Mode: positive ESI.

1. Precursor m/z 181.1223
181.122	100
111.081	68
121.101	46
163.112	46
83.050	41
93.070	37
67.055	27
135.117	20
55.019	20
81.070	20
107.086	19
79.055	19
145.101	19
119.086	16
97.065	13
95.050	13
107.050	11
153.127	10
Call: [M+H]+ of C11H16O2. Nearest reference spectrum Dihydroactinidiolide, CC1(C)CCCC2(C)OC(=O)C=C12; the fit is partial, so an isomer is as likely. (Organoheterocyclic compounds / Benzofurans). Eluted at 3.5 min.
Assigned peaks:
m/z 55.019 C3H3O+
m/z 67.055 C5H7+
m/z 79.055 C6H7+
m/z 81.070 C6H9+
m/z 93.070 C7H9+ (C4H8O2 lost)
m/z 95.050 C6H7O+ (C5H10O lost)
m/z 97.065 C6H9O+ (C5H8O lost)
m/z 107.050 C7H7O+ (C4H10O lost)
m/z 107.086 C8H11+ (C3H6O2 lost)
m/z 111.081 C7H11O+ (C4H6O lost)
m/z 119.086 C9H11+ (C2H6O2 lost)
m/z 121.101 C9H13+ (C2H4O2 lost)
m/z 135.117 C10H15+ (CH2O2 lost)
m/z 145.101 C11H13+ (2 H2O lost)
m/z 163.112 C11H15O+ (H2O lost)
m/z 181.122 C11H17O2+ (precursor)

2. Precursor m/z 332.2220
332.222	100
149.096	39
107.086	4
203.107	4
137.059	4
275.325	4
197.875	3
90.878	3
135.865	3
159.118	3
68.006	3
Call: Ion formula C20H30NO3+; adduct and structure open. Eluted at 5.8 min.
Assigned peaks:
m/z 107.086 C8H11+
m/z 149.096 C10H13O+
m/z 159.118 C12H15+
m/z 203.107 C13H15O2+
m/z 332.222 C20H30NO3+ (precursor)

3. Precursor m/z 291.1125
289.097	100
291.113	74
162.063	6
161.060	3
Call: C18H15N2O2+ fits the precursor and fragments; [M+H]+ of C18H14N2O2. Structure not assigned. Eluted at 4.4 min.

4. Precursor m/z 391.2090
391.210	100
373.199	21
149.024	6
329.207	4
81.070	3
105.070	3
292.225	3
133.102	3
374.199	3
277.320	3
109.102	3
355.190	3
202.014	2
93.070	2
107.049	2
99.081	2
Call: Likely formula C20H32O6 ([M+Na]+, ion C20H32NaO6+). Class: Prenol lipids. Eluted at 3.7 min.
Assigned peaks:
m/z 81.070 C6H9+
m/z 93.070 C7H9+
m/z 99.081 C6H11O+
m/z 105.070 C8H9+
m/z 107.049 C7H7O+
m/z 109.102 C8H13+
m/z 133.102 C10H13+
m/z 149.024 C8H5O3+
m/z 373.199 C20H30NaO5+ (H2O lost)
m/z 391.210 C20H32NaO6+ (precursor)

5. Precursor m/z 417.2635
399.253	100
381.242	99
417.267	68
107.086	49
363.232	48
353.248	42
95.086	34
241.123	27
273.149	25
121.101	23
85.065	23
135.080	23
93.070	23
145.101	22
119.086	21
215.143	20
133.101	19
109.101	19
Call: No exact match. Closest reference: Gitoxigenin, CC12CCC(O)CC1CCC1C2CCC2(C)C(C3=CC(=O)OC3)C(O)CC12O ([M+H-H2O]+ 373.2373), shifted by +44.0262 (+C2H4O). That gives C25H37O5+. The formula is firmer than the structure. Eluted at 4.2 min.
Assigned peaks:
m/z 93.070 C7H9+
m/z 95.086 C7H11+
m/z 107.086 C8H11+
m/z 109.101 C8H13+
m/z 119.086 C9H11+
m/z 121.101 C9H13+
m/z 133.101 C10H13+
m/z 135.080 C9H11O+
m/z 145.101 C11H13+
m/z 215.143 C15H19O+
m/z 353.248 C24H33O2+ (CH2O2 + H2O lost)
m/z 363.232 C25H31O2+ (3 H2O lost)
m/z 381.242 C25H33O3+ (2 H2O lost)
m/z 399.253 C25H35O4+ (H2O lost)
m/z 417.267 C25H37O5+ (precursor)

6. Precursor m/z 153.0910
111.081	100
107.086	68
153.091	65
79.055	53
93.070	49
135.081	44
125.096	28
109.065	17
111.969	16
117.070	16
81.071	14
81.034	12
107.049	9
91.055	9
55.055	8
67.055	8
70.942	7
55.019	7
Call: Ion formula C9H13O2+; adduct and structure open. Eluted at 3.2 min.
Assigned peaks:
m/z 55.019 C3H3O+ (C6H10O lost)
m/z 55.055 C4H7+ (C5H6O2 lost)
m/z 67.055 C5H7+ (C4H6O2 lost)
m/z 79.055 C6H7+ (C3H6O2 lost)
m/z 81.034 C5H5O+ (C4H8O lost)
m/z 81.071 C6H9+ (C3H4O2 lost)
m/z 91.055 C7H7+ (C2H6O2 lost)
m/z 93.070 C7H9+ (C2H4O2 lost)
m/z 107.049 C7H7O+ (C2H6O lost)
m/z 107.086 C8H11+ (CH2O2 lost)
m/z 109.065 C7H9O+ (C2H4O lost)
m/z 111.081 C7H11O+ (C2H2O lost)
m/z 117.070 C9H9+ (2 H2O lost)
m/z 125.096 C8H13O+ (CO lost)
m/z 135.081 C9H11O+ (H2O lost)
m/z 153.091 C9H13O2+ (precursor)

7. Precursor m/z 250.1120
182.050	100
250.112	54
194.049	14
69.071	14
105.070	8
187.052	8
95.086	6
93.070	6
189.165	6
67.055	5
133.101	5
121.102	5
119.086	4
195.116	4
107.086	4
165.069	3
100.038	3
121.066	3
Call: Likely formula C11H15N5S ([M+H]+, ion C11H16N5S+). Eluted at 4.2 min.
Assigned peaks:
m/z 67.055 C5H7+
m/z 69.071 C5H9+
m/z 93.070 C7H9+
m/z 95.086 C7H11+
m/z 105.070 C8H9+
m/z 182.050 C6H8N5S+ (C5H8 lost)
m/z 194.049 C7H8N5S+ (C4H8 lost)
m/z 250.112 C11H16N5S+ (precursor)
Candidates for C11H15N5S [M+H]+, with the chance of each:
N-(3-methylbut-2-enyl)-2-methylsulfanyl-7H-purin-6-amine, CSc1nc(NCC=C(C)C)c2[nH]cnc2n1, p=52%
none of these, p=48%

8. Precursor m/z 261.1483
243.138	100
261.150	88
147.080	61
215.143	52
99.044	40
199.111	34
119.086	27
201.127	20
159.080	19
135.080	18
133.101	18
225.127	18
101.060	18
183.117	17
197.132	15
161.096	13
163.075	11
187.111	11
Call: Level 3: related to the [M+H]+ ion of Terrecyclic Acid, C=C1C(=O)CC2C3CCC(C(=O)O)C12CC3(C)C, with +C (+12.0000 Da). That gives C16H20O3 ([M+H]+). The link is tentative. Eluted at 5.9 min.
Assigned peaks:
m/z 119.086 C9H11+
m/z 133.101 C10H13+
m/z 135.080 C9H11O+
m/z 147.080 C10H11O+
m/z 159.080 C11H11O+
m/z 161.096 C11H13O+
m/z 163.075 C10H11O2+ (C6H10O lost)
m/z 183.117 C14H15+ (C2H6O3 lost)
m/z 187.111 C13H15O+ (C3H6O2 lost)
m/z 197.132 C15H17+ (CH2O2 + H2O lost)
m/z 201.127 C14H17O+ (C2H4O2 lost)
m/z 215.143 C15H19O+ (CH2O2 lost)
m/z 225.127 C16H17O+ (2 H2O lost)
m/z 243.138 C16H19O2+ (H2O lost)
m/z 261.150 C16H21O3+ (precursor)

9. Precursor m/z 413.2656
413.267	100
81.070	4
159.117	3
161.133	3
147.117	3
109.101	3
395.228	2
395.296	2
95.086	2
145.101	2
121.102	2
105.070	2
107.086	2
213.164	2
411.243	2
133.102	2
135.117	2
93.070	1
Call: Likely formula C24H38O4 ([M+Na]+, ion C24H38NaO4+). Eluted at 5.2 min.
Assigned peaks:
m/z 81.070 C6H9+
m/z 93.070 C7H9+
m/z 95.086 C7H11+
m/z 105.070 C8H9+
m/z 107.086 C8H11+
m/z 109.101 C8H13+
m/z 121.102 C9H13+
m/z 133.102 C10H13+
m/z 135.117 C10H15+
m/z 145.101 C11H13+
m/z 147.117 C11H15+
m/z 159.117 C12H15+
m/z 161.133 C12H17+
m/z 213.164 C16H21+
m/z 413.267 C24H38NaO4+ (precursor)
Candidates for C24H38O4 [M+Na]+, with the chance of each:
CC(CCC(=O)O)C1CCC2C3CC(=O)C4CC(O)CCC4(C)C3CCC12C, p=8%
3alpha,7beta-Dihydroxy-5beta-chol-22-en-24-oic Acid, CC(C=CC(=O)O)C1CCC2C3C(O)CC4CC(O)CCC4(C)C3CCC12C, p=6%
12alpha-hydroxy-3-oxo-5beta-cholan-24-oate, CC(CCC(=O)O)C1CCC2C3CCC4CC(=O)CCC4(C)C3CC(O)C12C, p=3%
none of these, p=83%

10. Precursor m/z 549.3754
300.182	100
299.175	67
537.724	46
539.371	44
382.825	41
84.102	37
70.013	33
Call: Unknown. Eluted at 4.3 min.

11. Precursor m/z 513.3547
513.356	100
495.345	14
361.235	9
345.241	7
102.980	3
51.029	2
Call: Ion formula C30H50NaO5+; adduct and structure open. Eluted at 5.9 min.
Assigned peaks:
m/z 102.980 C4NaO2+
m/z 345.241 C20H34NaO3+
m/z 361.235 C20H34NaO4+
m/z 495.345 C30H48NaO4+ (H2O lost)
m/z 513.356 C30H50NaO5+ (precursor)

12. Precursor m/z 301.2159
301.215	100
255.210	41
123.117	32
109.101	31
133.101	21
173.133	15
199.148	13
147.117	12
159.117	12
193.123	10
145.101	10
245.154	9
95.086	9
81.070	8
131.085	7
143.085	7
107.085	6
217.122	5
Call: Ion formula C20H29O2+; adduct and structure open. Class: Prenol lipids. Eluted at 6.4 min.
Assigned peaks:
m/z 81.070 C6H9+
m/z 95.086 C7H11+
m/z 107.085 C8H11+
m/z 109.101 C8H13+
m/z 123.117 C9H15+
m/z 131.085 C10H11+
m/z 133.101 C10H13+
m/z 143.085 C11H11+
m/z 145.101 C11H13+
m/z 147.117 C11H15+
m/z 159.117 C12H15+
m/z 173.133 C13H17+
m/z 193.123 C12H17O2+
m/z 199.148 C15H19+
m/z 217.122 C14H17O2+ (C6H12 lost)
m/z 245.154 C16H21O2+ (C4H8 lost)
m/z 255.210 C19H27+ (CH2O2 lost)
m/z 301.215 C20H29O2+ (precursor)

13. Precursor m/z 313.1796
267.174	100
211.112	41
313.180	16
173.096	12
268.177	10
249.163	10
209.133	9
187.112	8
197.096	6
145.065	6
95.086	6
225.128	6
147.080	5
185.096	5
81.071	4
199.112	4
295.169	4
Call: Level 3: related to the [M+H-H2O]+ ion of 7-hydroxy-1,4a-dimethyl-9-oxo-7-propan-2-yl-2,3,4,4b,5,6,10,10a-octahydrophenanthrene-1-carboxylic acid, CC(C)C1(O)C=C2C(=O)CC3C(C)(C(=O)O)CCCC3(C)C2CC1, with -H4 (-4.0313 Da). That gives C20H25O3+. Treat the relationship as a lead only. Eluted at 4.0 min.
Assigned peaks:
m/z 81.071 C6H9+
m/z 95.086 C7H11+
m/z 145.065 C10H9O+
m/z 147.080 C10H11O+
m/z 185.096 C13H13O+
m/z 197.096 C14H13O+
m/z 209.133 C16H17+
m/z 211.112 C15H15O+
m/z 225.128 C16H17O+ (C4H8O2 lost)
m/z 249.163 C19H21+ (CH2O2 + H2O lost)
m/z 267.174 C19H23O+ (CH2O2 lost)
m/z 295.169 C20H23O2+ (H2O lost)
m/z 313.180 C20H25O3+ (precursor)

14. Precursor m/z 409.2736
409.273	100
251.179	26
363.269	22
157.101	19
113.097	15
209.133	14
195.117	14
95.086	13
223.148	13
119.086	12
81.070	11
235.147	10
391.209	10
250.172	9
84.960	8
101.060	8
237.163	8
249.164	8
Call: Ion formula C27H37O3+; adduct and structure open. Eluted at 3.5 min.
Assigned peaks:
m/z 81.070 C6H9+
m/z 95.086 C7H11+
m/z 101.060 C5H9O2+
m/z 113.097 C7H13O+
m/z 119.086 C9H11+
m/z 157.101 C12H13+
m/z 195.117 C15H15+
m/z 209.133 C16H17+
m/z 223.148 C17H19+
m/z 249.164 C19H21+
m/z 250.172 C19H22+•
m/z 251.179 C19H23+
m/z 363.269 C26H35O+ (CH2O2 lost)
m/z 409.273 C27H37O3+ (precursor)

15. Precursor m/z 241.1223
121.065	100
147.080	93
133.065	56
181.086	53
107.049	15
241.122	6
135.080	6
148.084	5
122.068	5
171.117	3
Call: Ion formula C16H17O2+; adduct and structure open. Eluted at 3.8 min.
Assigned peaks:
m/z 107.049 C7H7O+
m/z 121.065 C8H9O+
m/z 133.065 C9H9O+
m/z 135.080 C9H11O+
m/z 147.080 C10H11O+ (C6H6O lost)
m/z 241.122 C16H17O2+ (precursor)

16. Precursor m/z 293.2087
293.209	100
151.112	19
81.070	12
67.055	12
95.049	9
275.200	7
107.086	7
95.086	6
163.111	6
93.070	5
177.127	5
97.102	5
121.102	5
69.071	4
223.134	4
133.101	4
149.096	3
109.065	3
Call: Ion formula C16H30NaO3+; adduct and structure open. Another ion of the same compound would help confirm this. Eluted at 6.4 min.
Assigned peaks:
m/z 67.055 C5H7+
m/z 69.071 C5H9+
m/z 81.070 C6H9+
m/z 93.070 C7H9+
m/z 95.049 C6H7O+
m/z 95.086 C7H11+
m/z 97.102 C7H13+
m/z 107.086 C8H11+
m/z 109.065 C7H9O+
m/z 121.102 C9H13+
m/z 133.101 C10H13+
m/z 149.096 C10H13O+
m/z 151.112 C10H15O+
m/z 293.209 C16H30NaO3+ (precursor)

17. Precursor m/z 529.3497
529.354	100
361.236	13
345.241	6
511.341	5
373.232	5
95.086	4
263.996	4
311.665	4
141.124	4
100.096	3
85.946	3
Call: Ion formula C30H50NaO6+; adduct and structure open. Eluted at 4.8 min.
Assigned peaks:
m/z 95.086 C7H11+
m/z 345.241 C20H34NaO3+
m/z 361.236 C20H34NaO4+
m/z 511.341 C30H48NaO5+ (H2O lost)
m/z 529.354 C30H50NaO6+ (precursor)

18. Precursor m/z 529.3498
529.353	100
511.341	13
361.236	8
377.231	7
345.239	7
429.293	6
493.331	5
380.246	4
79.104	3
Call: Likely formula C30H50O6 ([M+Na]+, ion C30H50NaO6+). Eluted at 5.3 min.
Assigned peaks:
m/z 361.236 C20H34NaO4+
m/z 377.231 C20H34NaO5+
m/z 511.341 C30H48NaO5+ (H2O lost)
m/z 529.353 C30H50NaO6+ (precursor)

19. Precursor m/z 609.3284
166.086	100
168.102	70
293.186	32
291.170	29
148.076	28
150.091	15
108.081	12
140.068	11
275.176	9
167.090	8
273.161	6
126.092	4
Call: Ion formula C33H45N4O7+; adduct and structure open. Class: Tetrapyrroles and derivatives. Eluted at 4.5 min.
Assigned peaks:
m/z 108.081 C7H10N+
m/z 148.076 C9H10NO+
m/z 150.091 C9H12NO+
m/z 166.086 C9H12NO2+
m/z 168.102 C9H14NO2+
m/z 273.161 C16H21N2O2+
m/z 275.176 C16H23N2O2+
m/z 291.170 C16H23N2O3+
m/z 293.186 C16H25N2O3+

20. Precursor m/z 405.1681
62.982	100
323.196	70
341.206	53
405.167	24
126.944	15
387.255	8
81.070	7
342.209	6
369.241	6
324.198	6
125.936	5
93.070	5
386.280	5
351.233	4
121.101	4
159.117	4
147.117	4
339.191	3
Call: Not annotated. Eluted at 4.8 min.

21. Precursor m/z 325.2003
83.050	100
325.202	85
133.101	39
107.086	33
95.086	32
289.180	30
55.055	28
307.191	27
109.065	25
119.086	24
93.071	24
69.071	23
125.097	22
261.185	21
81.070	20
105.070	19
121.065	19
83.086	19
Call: Likely formula C18H28O5 ([M+H]+, ion C18H29O5+). Eluted at 3.3 min.
Assigned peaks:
m/z 55.055 C4H7+
m/z 69.071 C5H9+
m/z 81.070 C6H9+
m/z 83.050 C5H7O+
m/z 83.086 C6H11+
m/z 93.071 C7H9+
m/z 95.086 C7H11+
m/z 105.070 C8H9+
m/z 107.086 C8H11+
m/z 109.065 C7H9O+
m/z 119.086 C9H11+
m/z 121.065 C8H9O+
m/z 125.097 C8H13O+
m/z 133.101 C10H13+
m/z 261.185 C17H25O2+ (CH2O2 + H2O lost)
m/z 289.180 C18H25O3+ (2 H2O lost)
m/z 307.191 C18H27O4+ (H2O lost)
m/z 325.202 C18H29O5+ (precursor)

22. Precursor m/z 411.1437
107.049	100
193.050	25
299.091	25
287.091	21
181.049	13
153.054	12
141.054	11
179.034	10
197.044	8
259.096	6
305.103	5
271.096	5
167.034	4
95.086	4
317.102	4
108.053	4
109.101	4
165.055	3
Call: Likely formula C23H22O7 ([M+H]+, ion C23H23O7+). Class: Diarylheptanoids. Eluted at 5.0 min.
Assigned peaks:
m/z 95.086 C7H11+
m/z 107.049 C7H7O+
m/z 141.054 C7H9O3+
m/z 153.054 C8H9O3+
m/z 167.034 C8H7O4+
m/z 179.034 C9H7O4+
m/z 181.049 C9H9O4+
m/z 193.050 C10H9O4+
m/z 197.044 C9H9O5+
m/z 259.096 C15H15O4+
m/z 271.096 C16H15O4+
m/z 287.091 C16H15O5+
m/z 299.091 C17H15O5+
m/z 305.103 C16H17O6+
Candidates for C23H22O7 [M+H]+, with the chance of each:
COc1cc(O)c(Cc2ccccc2O)c(O)c1C(=O)C(O)Cc1ccc(O)cc1 (in silico), p=15%
none of these, p=85%

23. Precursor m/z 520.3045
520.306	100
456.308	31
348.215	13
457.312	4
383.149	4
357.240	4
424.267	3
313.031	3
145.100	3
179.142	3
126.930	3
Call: No confident match or formula. Eluted at 4.4 min.

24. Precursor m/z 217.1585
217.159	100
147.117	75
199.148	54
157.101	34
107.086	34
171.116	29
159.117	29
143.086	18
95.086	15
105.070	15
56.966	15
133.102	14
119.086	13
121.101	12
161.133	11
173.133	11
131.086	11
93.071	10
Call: Ion formula C15H21O+; adduct and structure open. Class: Prenol lipids. Eluted at 4.5 min.
Assigned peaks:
m/z 93.071 C7H9+
m/z 95.086 C7H11+
m/z 105.070 C8H9+
m/z 107.086 C8H11+
m/z 119.086 C9H11+ (C6H10O lost)
m/z 121.101 C9H13+ (C6H8O lost)
m/z 131.086 C10H11+ (C5H10O lost)
m/z 133.102 C10H13+ (C5H8O lost)
m/z 143.086 C11H11+ (C4H10O lost)
m/z 147.117 C11H15+ (C4H6O lost)
m/z 157.101 C12H13+ (C3H8O lost)
m/z 159.117 C12H15+ (C3H6O lost)
m/z 161.133 C12H17+ (C3H4O lost)
m/z 171.116 C13H15+ (C2H6O lost)
m/z 173.133 C13H17+ (C2H4O lost)
m/z 199.148 C15H19+ (H2O lost)
m/z 217.159 C15H21O+ (precursor)

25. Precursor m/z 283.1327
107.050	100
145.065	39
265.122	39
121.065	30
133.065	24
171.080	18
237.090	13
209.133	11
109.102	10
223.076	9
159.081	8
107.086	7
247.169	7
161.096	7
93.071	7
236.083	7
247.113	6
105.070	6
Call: Likely formula C18H18O3 ([M+H]+, ion C18H19O3+). Eluted at 3.1 min.
Assigned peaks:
m/z 93.071 C7H9+
m/z 105.070 C8H9+
m/z 107.050 C7H7O+
m/z 107.086 C8H11+
m/z 109.102 C8H13+
m/z 121.065 C8H9O+
m/z 133.065 C9H9O+
m/z 145.065 C10H9O+
m/z 159.081 C11H11O+
m/z 161.096 C11H13O+
m/z 171.080 C12H11O+
m/z 209.133 C16H17+ (C2H2O3 lost)
m/z 223.076 C15H11O2+ (C3H8O lost)
m/z 247.113 C18H15O+ (2 H2O lost)
m/z 265.122 C18H17O2+ (H2O lost)
Candidates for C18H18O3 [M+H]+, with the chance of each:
Oc1ccc(C2Cc3ccc(O)cc3C3COCC23)cc1, p=6%
Oc1ccc(C2Oc3ccc(O)cc3C3CCCC32)cc1, p=5%
none of these, p=89%

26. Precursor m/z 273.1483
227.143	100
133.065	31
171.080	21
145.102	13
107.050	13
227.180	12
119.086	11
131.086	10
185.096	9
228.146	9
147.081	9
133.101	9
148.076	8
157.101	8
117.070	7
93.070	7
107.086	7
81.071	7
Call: Likely formula C17H20O3 ([M+H]+, ion C17H21O3+). Eluted at 3.2 min.
Assigned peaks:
m/z 81.071 C6H9+
m/z 93.070 C7H9+
m/z 107.050 C7H7O+
m/z 107.086 C8H11+
m/z 117.070 C9H9+
m/z 119.086 C9H11+
m/z 131.086 C10H11+
m/z 133.065 C9H9O+
m/z 133.101 C10H13+
m/z 145.102 C11H13+
m/z 147.081 C10H11O+
m/z 157.101 C12H13+
m/z 171.080 C12H11O+
m/z 185.096 C13H13O+ (C4H8O2 lost)
m/z 227.143 C16H19O+ (CH2O2 lost)
Candidates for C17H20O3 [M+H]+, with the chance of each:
CC1(C(=O)O)CCCC2(C)c3ccccc3C(=O)CC12, p=12%
CC12CCC3c4ccc(O)cc4CCC3C1COC2=O, p=11%
none of these, p=77%

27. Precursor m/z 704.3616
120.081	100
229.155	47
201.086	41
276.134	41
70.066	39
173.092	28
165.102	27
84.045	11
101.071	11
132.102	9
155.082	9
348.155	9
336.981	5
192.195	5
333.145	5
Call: Ion formula C33H50N7O10+; adduct and structure open. Class: Polypeptides. Eluted at 3.1 min.
Assigned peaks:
m/z 70.066 C4H8N+
m/z 84.045 C4H6NO+
m/z 101.071 C4H9N2O+
m/z 120.081 C8H10N+
m/z 132.102 C6H14NO2+
m/z 155.082 C7H11N2O2+
m/z 165.102 C9H13N2O+
m/z 173.092 C7H13N2O3+
m/z 229.155 C11H21N2O3+
m/z 276.134 C14H18N3O3+
m/z 333.145 C17H21N2O5+
m/z 348.155 C17H22N3O5+

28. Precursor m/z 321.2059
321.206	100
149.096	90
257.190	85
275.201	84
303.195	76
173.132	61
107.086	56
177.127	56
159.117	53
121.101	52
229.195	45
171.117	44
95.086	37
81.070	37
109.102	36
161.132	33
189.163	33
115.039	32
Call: Likely formula C19H28O4 ([M+H]+, ion C19H29O4+). Eluted at 4.5 min.
Assigned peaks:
m/z 81.070 C6H9+
m/z 95.086 C7H11+
m/z 107.086 C8H11+
m/z 109.102 C8H13+
m/z 115.039 C5H7O3+
m/z 121.101 C9H13+
m/z 149.096 C10H13O+
m/z 159.117 C12H15+
m/z 161.132 C12H17+
m/z 171.117 C13H15+
m/z 173.132 C13H17+
m/z 177.127 C12H17O+
m/z 189.163 C14H21+
m/z 229.195 C17H25+ (C2H4O4 lost)
m/z 257.190 C18H25O+ (CH2O2 + H2O lost)
m/z 275.201 C18H27O2+ (CH2O2 lost)
m/z 303.195 C19H27O3+ (H2O lost)
m/z 321.206 C19H29O4+ (precursor)

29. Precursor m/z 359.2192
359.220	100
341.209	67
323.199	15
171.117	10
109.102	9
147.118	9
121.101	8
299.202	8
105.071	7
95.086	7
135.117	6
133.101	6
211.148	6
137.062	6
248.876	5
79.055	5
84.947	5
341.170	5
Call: Likely formula C20H32O4 ([M+Na]+, ion C20H32NaO4+). Eluted at 4.5 min.
Assigned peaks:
m/z 79.055 C6H7+
m/z 95.086 C7H11+
m/z 105.071 C8H9+
m/z 109.102 C8H13+
m/z 121.101 C9H13+
m/z 133.101 C10H13+
m/z 135.117 C10H15+
m/z 147.118 C11H15+
m/z 171.117 C13H15+
m/z 299.202 C20H27O2+ (H5NaO2 lost)
m/z 341.209 C20H30NaO3+ (H2O lost)
m/z 359.220 C20H32NaO4+ (precursor)
Candidates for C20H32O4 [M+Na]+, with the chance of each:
Prostaglandin F2-alpha 1,15-lactone, CCCCCC1C=CC2C(O)CC(O)C2CC=CCCCC(=O)O1, p=15%
CC(C)=CCCC(=CCCC(C)=CCCC(=CCO)CO)C(=O)O, p=13%
11-deoxy Prostaglandin E2, CCCCCC(O)C=CC1CCC(=O)C1CC=CCCCC(=O)O, p=4%
CC(C=O)=CCCC(C)=CCCC(=CCCC(=CCO)CO)CO, p=4%
none of these, p=64%

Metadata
Species: Rattus norvegicus
MS platform: Q Exactive
Preparation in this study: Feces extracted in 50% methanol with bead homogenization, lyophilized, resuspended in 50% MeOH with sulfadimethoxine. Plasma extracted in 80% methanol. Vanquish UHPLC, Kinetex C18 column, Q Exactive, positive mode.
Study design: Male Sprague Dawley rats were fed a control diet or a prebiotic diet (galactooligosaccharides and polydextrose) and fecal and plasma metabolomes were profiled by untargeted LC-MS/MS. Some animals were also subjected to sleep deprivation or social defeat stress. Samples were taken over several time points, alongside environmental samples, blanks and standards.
Material: feces
Strain: Sprague Dawley
Method: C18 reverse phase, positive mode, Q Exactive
Extract: methanol-water methanol-water (1:1)
Latitude and longitude as deposited: 42.06 N, 87.67 W
Treatment: control diet
Time: time point 2
Title: ONR Primary - Stool and Plasma
